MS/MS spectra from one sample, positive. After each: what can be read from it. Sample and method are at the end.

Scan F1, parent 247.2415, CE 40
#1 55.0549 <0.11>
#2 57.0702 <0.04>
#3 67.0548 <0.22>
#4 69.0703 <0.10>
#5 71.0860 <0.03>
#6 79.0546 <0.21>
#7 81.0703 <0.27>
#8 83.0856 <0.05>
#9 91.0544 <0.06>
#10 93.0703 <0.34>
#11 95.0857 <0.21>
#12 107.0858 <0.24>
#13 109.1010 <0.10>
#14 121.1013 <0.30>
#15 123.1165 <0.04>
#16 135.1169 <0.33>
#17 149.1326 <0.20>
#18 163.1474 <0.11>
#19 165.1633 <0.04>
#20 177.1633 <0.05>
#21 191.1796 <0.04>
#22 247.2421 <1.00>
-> Ion formula C18H31+; adduct and structure open. (p = 1.00). Observed at 381 s.
Peak assignments: 55.0549 C4H7+; 57.0702 C4H9+; 67.0548 C5H7+; 69.0703 C5H9+; 71.0860 C5H11+; 79.0546 C6H7+; 81.0703 C6H9+; 83.0856 C6H11+; 91.0544 C7H7+; 93.0703 C7H9+; 95.0857 C7H11+; 107.0858 C8H11+; 109.1010 C8H13+; 121.1013 C9H13+; 123.1165 C9H15+; 135.1169 C10H15+; 149.1326 C11H17+ (C7H14 lost); 163.1474 C12H19+ (C6H12 lost); 165.1633 C12H21+ (C6H10 lost); 177.1633 C13H21+ (C5H10 lost); 191.1796 C14H23+ (C4H8 lost); 247.2421 C18H31+ (precursor)

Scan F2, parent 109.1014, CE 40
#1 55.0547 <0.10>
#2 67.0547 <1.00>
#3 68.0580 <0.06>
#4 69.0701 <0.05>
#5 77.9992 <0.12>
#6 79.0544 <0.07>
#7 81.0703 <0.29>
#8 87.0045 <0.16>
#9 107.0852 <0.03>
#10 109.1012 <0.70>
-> Ion formula C8H13+; adduct and structure open. (p = 1.00). Observed at 381 s.
Peak assignments: 55.0547 C4H7+ (C4H6 lost); 67.0547 C5H7+ (C3H6 lost); 69.0701 C5H9+ (C3H4 lost); 79.0544 C6H7+ (C2H6 lost); 81.0703 C6H9+ (C2H4 lost); 109.1012 C8H13+ (precursor)

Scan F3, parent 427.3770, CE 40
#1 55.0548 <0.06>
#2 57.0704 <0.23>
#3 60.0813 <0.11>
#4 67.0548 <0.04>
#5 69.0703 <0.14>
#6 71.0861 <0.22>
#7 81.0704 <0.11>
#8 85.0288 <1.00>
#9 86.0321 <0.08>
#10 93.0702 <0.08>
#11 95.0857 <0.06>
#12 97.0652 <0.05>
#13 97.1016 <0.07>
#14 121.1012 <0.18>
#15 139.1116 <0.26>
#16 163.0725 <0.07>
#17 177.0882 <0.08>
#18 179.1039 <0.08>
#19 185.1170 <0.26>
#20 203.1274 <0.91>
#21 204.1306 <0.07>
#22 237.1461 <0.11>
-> Ion formula C26H51O4+; adduct and structure open. Another ion of the same compound would help confirm this. (p = 0.91). Observed at 381 s.
Peak assignments: 55.0548 C4H7+; 57.0704 C4H9+; 67.0548 C5H7+; 69.0703 C5H9+; 71.0861 C5H11+; 81.0704 C6H9+; 85.0288 C4H5O2+; 93.0702 C7H9+; 95.0857 C7H11+; 97.0652 C6H9O+; 97.1016 C7H13+; 121.1012 C9H13+; 139.1116 C9H15O+; 185.1170 C10H17O3+; 203.1274 C10H19O4+

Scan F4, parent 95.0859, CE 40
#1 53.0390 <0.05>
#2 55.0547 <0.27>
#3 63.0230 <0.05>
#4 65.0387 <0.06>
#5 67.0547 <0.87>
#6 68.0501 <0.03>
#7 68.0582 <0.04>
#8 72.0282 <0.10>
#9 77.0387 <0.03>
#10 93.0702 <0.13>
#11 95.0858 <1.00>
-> Ion formula C7H11+; adduct and structure open. (p = 1.00). Observed at 381 s.
Peak assignments: 53.0390 C4H5+ (C3H6 lost); 55.0547 C4H7+ (C3H4 lost); 65.0387 C5H5+ (C2H6 lost); 67.0547 C5H7+ (C2H4 lost); 95.0858 C7H11+ (precursor)
Structure candidates for C7H12O [M+H-H2O]+, most likely first: 2E,4Z-Heptadien-1-ol, CCC=CC=CCO: 13%; other: 87%

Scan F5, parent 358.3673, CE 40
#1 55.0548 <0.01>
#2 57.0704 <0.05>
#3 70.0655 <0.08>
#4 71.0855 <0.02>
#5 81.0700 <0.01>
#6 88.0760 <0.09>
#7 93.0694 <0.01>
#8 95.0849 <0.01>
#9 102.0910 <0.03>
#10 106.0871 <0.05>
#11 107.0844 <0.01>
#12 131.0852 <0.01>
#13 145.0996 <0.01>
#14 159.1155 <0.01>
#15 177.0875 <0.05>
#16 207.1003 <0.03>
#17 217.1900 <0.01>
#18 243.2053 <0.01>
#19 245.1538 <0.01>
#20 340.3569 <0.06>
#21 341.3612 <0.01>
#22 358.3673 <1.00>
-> Ion formula C22H48NO2+; adduct and structure open. (p = 1.00). Observed at 381 s.
Peak assignments: 55.0548 C4H7+; 57.0704 C4H9+; 71.0855 C5H11+; 81.0700 C6H9+; 93.0694 C7H9+; 95.0849 C7H11+; 340.3569 C22H46NO+ (H2O lost); 358.3673 C22H48NO2+ (precursor)

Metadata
Sample origin: Homo sapiens
MS platform: Thermo Orbitrap Exploris 120
Preparation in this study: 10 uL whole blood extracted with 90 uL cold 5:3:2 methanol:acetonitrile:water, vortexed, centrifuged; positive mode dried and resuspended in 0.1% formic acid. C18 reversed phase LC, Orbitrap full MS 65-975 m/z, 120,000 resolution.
Method: positive ion mode, C18
Material: whole blood
Sample: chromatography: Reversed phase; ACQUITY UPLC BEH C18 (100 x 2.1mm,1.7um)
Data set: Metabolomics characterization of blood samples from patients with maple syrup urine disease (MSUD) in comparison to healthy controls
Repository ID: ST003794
